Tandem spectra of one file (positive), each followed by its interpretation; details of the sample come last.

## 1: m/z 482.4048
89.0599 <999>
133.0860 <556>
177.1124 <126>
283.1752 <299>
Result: Ion C25H56NO7+, likely [M+NH4]+ of C25H52O7; structure open. Likely class: Organooxygen compounds. Confidence 0.93. Retention time: 430 s.
Possible structures for C25H52O7 [M+NH4]+ (probability): CCCCCCCCCCCCCOCCOCCOCCOCCOCCOCCO 0.28; CCCCCCCCCCCC(C)OCCOCCOCCOCCOCCOCCO (in silico) 0.06; none of these 0.66
Assigned peaks: 283.1752 = C12H27O7+

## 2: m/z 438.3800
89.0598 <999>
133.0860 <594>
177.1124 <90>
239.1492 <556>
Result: Ion C23H52NO6+, likely [M+NH4]+ of C23H48O6; structure open. Likely class: Organooxygen compounds. Confidence 0.90. Retention time: 431 s.
Possible structures for C23H48O6 [M+NH4]+ (probability): 2-[2-[2-[2-(2-tridecoxyethoxy)ethoxy]ethoxy]ethoxy]ethanol, CCCCCCCCCCCCCOCCOCCOCCOCCOCCO 0.13; CCCCCCCCCCCC(C)OCCOCCOCCOCCOCCO (in silico) 0.08; CCCCCCCC(CCCCC)OCCOCCOCCOCCOCCO 0.03; none of these 0.76
Assigned peaks: 239.1492 = C10H23O6+

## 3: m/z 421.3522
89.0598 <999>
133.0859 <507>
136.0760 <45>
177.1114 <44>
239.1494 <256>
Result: Ion C23H49O6+, likely [M+H]+ of C23H48O6; structure open. Likely class: Organooxygen compounds. Confidence 0.98. Retention time: 433 s.
Possible structures for C23H48O6 [M+H]+ (probability): 2-[2-[2-[2-(2-tridecoxyethoxy)ethoxy]ethoxy]ethoxy]ethanol, CCCCCCCCCCCCCOCCOCCOCCOCCOCCO 0.16; CCCCCCCCCCCC(C)OCCOCCOCCOCCOCCO (in silico) 0.08; none of these 0.76
Assigned peaks: 239.1494 = C10H23O6+

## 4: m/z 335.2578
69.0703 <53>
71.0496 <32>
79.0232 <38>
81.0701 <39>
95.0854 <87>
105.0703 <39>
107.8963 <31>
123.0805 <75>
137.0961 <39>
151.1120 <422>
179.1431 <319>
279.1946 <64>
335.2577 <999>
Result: Composition C21H35O3+; not identified further. Confidence 0.97. Retention time: 433 s.
Assigned peaks: 335.2577 = C21H35O3+ precursor; 279.1946 = C17H27O3+ (C4H8 lost); 179.1431 = C12H19O+; 151.1120 = C10H15O+; 137.0961 = C9H13O+; 123.0805 = C8H11O+; 105.0703 = C8H9+; 95.0854 = C7H11+; 81.0701 = C6H9+; 71.0496 = C4H7O+; 69.0703 = C5H9+

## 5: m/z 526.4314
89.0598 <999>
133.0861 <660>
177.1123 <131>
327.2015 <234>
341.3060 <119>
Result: Ion C27H60NO8+, likely [M+NH4]+ of C27H56O8; structure open. Likely class: Organooxygen compounds. Confidence 0.97. Retention time: 429 s.
Possible structures for C27H56O8 [M+NH4]+ (probability): CCCCCCCCCCCCCOCCOCCOCCOCCOCCOCCOCCO 0.19; CCCCCCCCCCCC(C)OCCOCCOCCOCCOCCOCCOCCO (in silico) 0.10; none of these 0.71
Assigned peaks: 327.2015 = C14H31O8+

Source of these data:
Sample origin: Mus musculus
MS platform: Q Exactive
Study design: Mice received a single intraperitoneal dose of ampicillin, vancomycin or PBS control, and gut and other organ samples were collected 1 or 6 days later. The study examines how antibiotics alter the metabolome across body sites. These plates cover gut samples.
Material: liver
Method: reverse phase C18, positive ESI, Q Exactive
Extract: methanol-water (1:1)
Title: ABX 3D Mouse Plates 1-16
Keywords: 3DMouse
Accession: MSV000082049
